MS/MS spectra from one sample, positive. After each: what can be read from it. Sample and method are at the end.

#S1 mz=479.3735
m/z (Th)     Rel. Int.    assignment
85.101       36           C6H13+
89.060       35
125.060      15           C7H9O2+
151.075      33           C9H11O2+
153.055      100          C8H9O3+
165.091      37           C10H13O2+
177.091      18           C11H13O2+
179.107      14           C11H15O2+
279.196      13           C17H27O3+
419.352      53           C27H47O3+ (C2H4O2 lost)
Interpretation: Ion C29H51O5+, likely [M+H]+ of C29H50O5; structure open. Confidence 0.97. Eluted at 359 s.

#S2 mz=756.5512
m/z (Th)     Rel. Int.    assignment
81.070       5            C6H9+
86.097       11           C5H12N+
95.086       4            C7H11+
125.000      6            C2H6O4P+
184.073      100          C5H15NO4P+
599.502      13           C39H67O4+
644.540      4
Interpretation: Fragments are those of a phosphatidylcholine. Mass fits PC 34:3, C42H78NO8P, as [M+H]+. Only the total of carbons and double bonds is known. Eluted at 360 s.

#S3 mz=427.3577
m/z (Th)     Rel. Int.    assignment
83.086       67           C6H11+
91.910       6
95.086       10           C7H11+
97.101       7            C7H13+
133.102      9            C10H13+
251.179      6
253.197      6
391.338      6            C29H43+ (2 H2O lost)
409.348      100          C29H45O+ (H2O lost)
427.358      9            C29H47O2+ precursor
Interpretation: Ion formula C29H47O2+; adduct and structure open. Confidence 0.98. Eluted at 360 s.

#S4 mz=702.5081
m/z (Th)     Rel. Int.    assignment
79.054       7            C6H7+
81.070       18           C6H9+
83.086       7            C6H11+
93.070       12           C7H9+
95.086       20           C7H11+
107.086      8            C8H11+
109.101      10           C8H13+
121.101      8            C9H13+
169.027      8            C4H10O5P+
573.489      100          C37H65O4+
Interpretation: Ion formula C38H73NO8P+; adduct and structure open. Confidence 0.99. Eluted at 362 s.

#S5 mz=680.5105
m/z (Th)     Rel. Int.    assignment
81.070       17           C6H9+
137.060      82           C8H9O2+
231.175      18           C16H23O+
249.186      19           C16H25O2+
277.180      100          C17H25O3+
295.190      36           C17H27O4+
337.274      50           C21H37O3+
351.217      25           C20H31O5+
613.448      83           C38H61O6+ (CH9NO2 lost)
645.475      15           C39H65O7+ (H2O + NH3 lost)
Interpretation: Ion C39H70NO8+, likely [M+NH4]+ of C39H66O8; structure open. Confidence 0.96. Eluted at 362 s.

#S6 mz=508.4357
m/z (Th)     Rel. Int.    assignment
85.101       11           C6H13+
95.086       10           C7H11+
127.075      39           C7H11O2+
139.075      58           C8H11O2+
177.091      14           C11H13O2+
319.300      11           C22H39O+
347.332      24           C24H43O+
417.373      14           C28H49O2+ (C3H9NO2 lost)
445.368      54           C29H49O3+ (C2H9NO lost)
463.379      100          C29H51O4+ (C2H7N lost)
Interpretation: Tentative composition C31H58NO4+. Confidence 0.83. Eluted at 363 s.

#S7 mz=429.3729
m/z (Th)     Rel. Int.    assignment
81.070       16           C6H9+
83.086       10           C6H11+
95.086       8            C7H11+
105.070      8            C8H9+
109.101      8            C8H13+
133.101      20           C10H13+
159.117      8            C12H15+
393.353      18           C29H45+ (2 H2O lost)
411.363      100          C29H47O+ (H2O lost)
429.373      24           C29H49O2+ precursor
Interpretation: Ion C29H49O2+, likely [M+H]+ of C29H48O2; structure open. Confidence 0.72. Eluted at 364 s.
Ranked candidates for C29H48O2 [M+H]+: 6alpha-hydroxystigmast-4-en-3-one, CCC(CCC(C)C1CCC2C3CC(O)C4=CC(=O)CCC4(C)C3CCC12C)C(C)C (0.12); CCC(CCC(C)C1CCC2C3C(=O)C=C4CC(O)CCC4(C)C3CCC12C)C(C)C (0.08); something else (0.80)

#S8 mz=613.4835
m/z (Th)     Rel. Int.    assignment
81.070       47           C6H9+
93.070       29           C7H9+
95.086       45           C7H11+
107.086      25           C8H11+
109.101      36           C8H13+
121.101      26           C9H13+
133.101      28           C10H13+
261.222      32           C18H29O+
337.275      26           C21H37O3+
613.482      100          C39H65O5+ precursor
Interpretation: Ion C39H65O5+, likely [M+H]+ of C39H64O5; structure open. Confidence 0.94. Eluted at 368 s.

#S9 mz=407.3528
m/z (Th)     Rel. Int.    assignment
81.070       11           C6H9+
95.086       7            C7H11+
99.044       73           C5H7O2+
109.101      8            C8H13+
111.117      9            C8H15+
125.060      68           C7H9O2+
365.341      7            C24H45O2+ (C2H2O lost)
371.330      18           C26H43O+ (2 H2O lost)
389.341      100          C26H45O2+ (H2O lost)
407.350      19           C26H47O3+ precursor
Interpretation: Ion formula C26H47O3+; adduct and structure open. Confidence 0.99. Eluted at 371 s.

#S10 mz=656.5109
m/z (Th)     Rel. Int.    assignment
111.044      16           C6H7O2+
137.060      97           C8H9O2+
231.175      20           C16H23O+
249.186      19           C16H25O2+
277.180      100          C17H25O3+
295.190      29           C17H27O4+
313.274      56           C19H37O3+
351.218      20           C20H31O5+
589.447      100          C36H61O6+ (CH9NO2 lost)
621.473      18           C37H65O7+ (H2O + NH3 lost)
Interpretation: Ion C37H70NO8+, likely [M+NH4]+ of C37H66O8; structure open. Confidence 0.99. Eluted at 372 s.

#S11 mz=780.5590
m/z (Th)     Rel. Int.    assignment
81.070       9            C6H9+
86.097       11           C5H12N+
93.070       6            C7H9+
95.086       10           C7H11+
109.101      5            C8H13+
121.101      5            C9H13+
125.000      7            C2H6O4P+
184.074      100          C5H15NO4P+
323.259      13           C20H35O3+
335.257      14           C21H35O3+
Interpretation: PC 36:5, C44H78NO8P, [M+H]+; phosphatidylcholine by its class-specific fragments. Only the total of carbons and double bonds is known. Eluted at 373 s.

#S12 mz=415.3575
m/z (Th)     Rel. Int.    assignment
123.081      3
135.081      4
151.076      100          C9H11O2+
165.091      5            C10H13O2+
177.091      35           C11H13O2+
191.107      24           C12H15O2+
205.123      17           C13H17O2+
219.138      3
415.356      7            C28H47O2+ precursor
Interpretation: Tentative composition C28H47O2+. Class: Prenol lipids. Confidence 0.87. Eluted at 383 s.

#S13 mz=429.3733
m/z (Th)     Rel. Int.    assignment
85.101       5            C6H13+
149.096      11           C10H13O+
163.112      22           C11H15O+
165.091      100          C10H13O2+
175.112      6            C12H15O+
177.091      12           C11H13O2+
191.107      12           C12H15O2+
205.123      11           C13H17O2+
219.138      5            C14H19O2+
429.373      33           C29H49O2+ precursor
Interpretation: Ion formula C29H49O2+; adduct and structure open. Class: Prenol lipids. Confidence 0.96. Eluted at 388 s.

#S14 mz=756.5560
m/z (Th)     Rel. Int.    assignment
81.070       5            C6H9+
86.097       12           C5H12N+
113.000      4            CH6O4P+
125.000      5            C2H6O4P+
137.060      4            C8H9O2+
184.074      100          C5H15NO4P+
313.272      4
332.266      12
599.503      14           C39H67O4+
644.536      5            C37H75NO5P+
Interpretation: Lipid: PC 34:3 (C42H78NO8P, [M+H]+). Only the total of carbons and double bonds is known. Eluted at 390 s.

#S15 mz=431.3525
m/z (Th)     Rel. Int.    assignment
95.086       7            C7H11+
151.076      25           C9H11O2+
165.055      8            C9H9O3+
165.091      10           C10H13O2+
167.071      100          C9H11O3+
189.091      8            C12H13O2+
193.086      12           C11H13O3+
207.102      13           C12H15O3+
221.118      7            C13H17O3+
431.352      31           C28H47O3+ precursor
Interpretation: Ion formula C28H47O3+; adduct and structure open. Confidence 0.99. Eluted at 392 s.

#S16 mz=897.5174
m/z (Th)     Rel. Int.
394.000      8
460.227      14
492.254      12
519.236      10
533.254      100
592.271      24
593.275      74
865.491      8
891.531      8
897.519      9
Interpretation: Unknown. Eluted at 394 s.

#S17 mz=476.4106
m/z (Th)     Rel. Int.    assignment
85.101       7            C6H13+
151.076      19           C9H11O2+
165.091      9            C10H13O2+
167.070      100          C9H11O3+
177.092      6            C11H13O2+
189.091      7            C12H13O2+
193.086      13           C11H13O3+
207.102      17           C12H15O3+
221.118      6            C13H17O3+
431.352      98           C28H47O3+ (C2H7N lost)
Interpretation: Formula only (level 4): C30H53NO3, [M+H]+. Eluted at 403 s.

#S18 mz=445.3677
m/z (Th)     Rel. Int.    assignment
81.070       45           C6H9+
83.086       44           C6H11+
95.086       44           C7H11+
97.101       44           C7H13+
111.117      30           C8H15+
137.060      50           C8H9O2+
139.075      100          C8H11O2+
151.076      30           C9H11O2+
165.091      39           C10H13O2+
417.373      45           C28H49O2+ (CO lost)
Interpretation: Ion formula C29H49O3+; adduct and structure open. Confidence 0.98. Eluted at 417 s.

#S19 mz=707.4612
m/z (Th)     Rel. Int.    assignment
79.054       7            C6H7+
81.070       17           C6H9+
93.070       17           C7H9+
95.086       16           C7H11+
133.101      6            C10H13+
134.982      70           CH5NaO4P+
573.490      19           C37H65O4+
578.519      8
595.470      100
707.460      24           C38H69NaO8P+ precursor
Interpretation: Ion C38H69NaO8P+, likely [M+Na]+ of C38H69O8P; structure open. Class: Glycerophospholipids. Confidence 0.92. Eluted at 424 s.
Ranked candidates for C38H69O8P [M+Na]+: CCC=CCC=CCC=CCCCCCCCC(=O)OC(COC(=O)CCCCCCCCCCCCCCC)COP(=O)(O)OC (0.30); CCC=CCC=CCC=CCCCCCCCC(=O)OCC(COP(=O)(O)OC)OC(=O)CCCCCCCCCCCCCCC (in silico) (0.04); CCCCC=CCC=CCCCCCCCC(=O)OC(COC(=O)CCCCCCCC=CCCCCCCC)COP(=O)(O)OC (0.03); something else (0.63)

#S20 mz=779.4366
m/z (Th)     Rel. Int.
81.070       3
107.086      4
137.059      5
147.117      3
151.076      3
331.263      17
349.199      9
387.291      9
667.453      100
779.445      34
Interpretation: Unknown. Eluted at 441 s.

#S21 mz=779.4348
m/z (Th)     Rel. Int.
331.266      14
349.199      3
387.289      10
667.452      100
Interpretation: Not annotated. Eluted at 446 s.

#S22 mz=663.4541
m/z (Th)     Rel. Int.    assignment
327.078      27
383.141      42           C22H24O4P+
439.204      60           C26H32O4P+
495.266      100          C30H40O4P+
551.329      53           C34H48O4P+
607.392      29           C38H56O4P+ (C4H8 lost)
663.453      7            C42H64O4P+ precursor
Interpretation: [M+H]+, C42H63O4P, CC(C)(C)c1ccc(OP(=O)(Oc2ccc(C(C)(C)C)cc2C(C)(C)C)Oc2ccc(C(C)(C)C)cc2C(C)(C)C)c(C(C)(C)C)c1, Tris(2,4-di-tert-butylphenyl)phosphate [level 2] A positional isomer or stereoisomer could give the same spectrum. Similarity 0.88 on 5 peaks. Eluted at 458 s.

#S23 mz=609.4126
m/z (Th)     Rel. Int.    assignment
81.070       19           C6H9+
83.086       24           C6H11+
95.086       21           C7H11+
109.101      12           C8H13+
149.133      29           C11H17+
167.143      19           C11H19O+
169.026      15           C4H10O5P+
241.180      31           C14H25O3+
313.273      13           C19H37O3+
497.420      100          C30H57O5+
Interpretation: Ion C31H62O9P+, likely [M+H]+ of C31H61O9P; structure open. Confidence 0.93. Eluted at 460 s.
Ranked candidates for C31H61O9P [M+H]+: CCCCCCCCCCCCCCCC(=O)OCC(COP(=O)(O)OC)OC(=O)CCCCCCCCCCO (in silico) (0.16); CCCCCCCCCCCCCCCC(=O)OC(COC(=O)CCCCCCCCCCO)COP(=O)(O)OC (in silico) (0.03); something else (0.81)

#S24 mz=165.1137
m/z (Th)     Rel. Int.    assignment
83.061       64           C4H7N2+ (C4H6N2 lost)
107.060      10           C6H7N2+ (C2H6N2 lost)
123.092      5            C7H11N2+ (CH2N2 lost)
124.076      2
124.087      15           C6H10N3+ (C2H3N lost)
148.087      59           C8H10N3+ (NH3 lost)
165.114      100          C8H13N4+ precursor
Interpretation: Ion formula C8H13N4+; adduct and structure open. Confidence 1.00. Eluted at 462 s.

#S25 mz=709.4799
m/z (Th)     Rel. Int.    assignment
81.070       19           C6H9+
83.086       3
93.070       3
95.085       15           C7H11+
101.071      19
109.101      8            C8H13+
134.982      100          CH5NaO4P+
575.504      23
597.485      97
709.481      30           C38H71NaO8P+ precursor
Interpretation: Ion C38H71NaO8P+, likely [M+Na]+ of C38H71O8P; structure open. Confidence 0.98. Eluted at 462 s.
Ranked candidates for C38H71O8P [M+Na]+: CCCCCC=CCC=CCCCCCCCC(=O)OC(COC(=O)CCCCCCCCCCCCCCC)COP(=O)(O)OC (0.30); CCCCCC=CCC=CCCCCCCCC(=O)OCC(COP(=O)(O)OC)OC(=O)CCCCCCCCCCCCCCC (in silico) (0.05); CCCCCCC=CCC=CCCCCCCCC(=O)OC(COC(=O)CCCCCCCCCCCCCC)COP(=O)(O)OC (0.04); CCCCCC=CCC=CCCCCCCCCCC(=O)OC(COC(=O)CCCCCCCCCCCCC)COP(=O)(O)OC (0.03); something else (0.58)

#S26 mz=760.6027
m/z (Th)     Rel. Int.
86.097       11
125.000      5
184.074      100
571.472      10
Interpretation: No annotation. Eluted at 462 s.

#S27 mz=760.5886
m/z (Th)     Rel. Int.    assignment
86.097       11           C5H12N+
125.000      6            C2H6O4P+
184.073      100          C5H15NO4P+
571.473      16
Interpretation: Lipid: PC 34:1 (C42H82NO8P, [M+H]+). Eluted at 464 s.

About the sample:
Sample origin: Cucumis melo
Mass spectrometer: Q Exactive
Material: leaf 3
Treatment: uninoculated control
Data set: bacterized plants
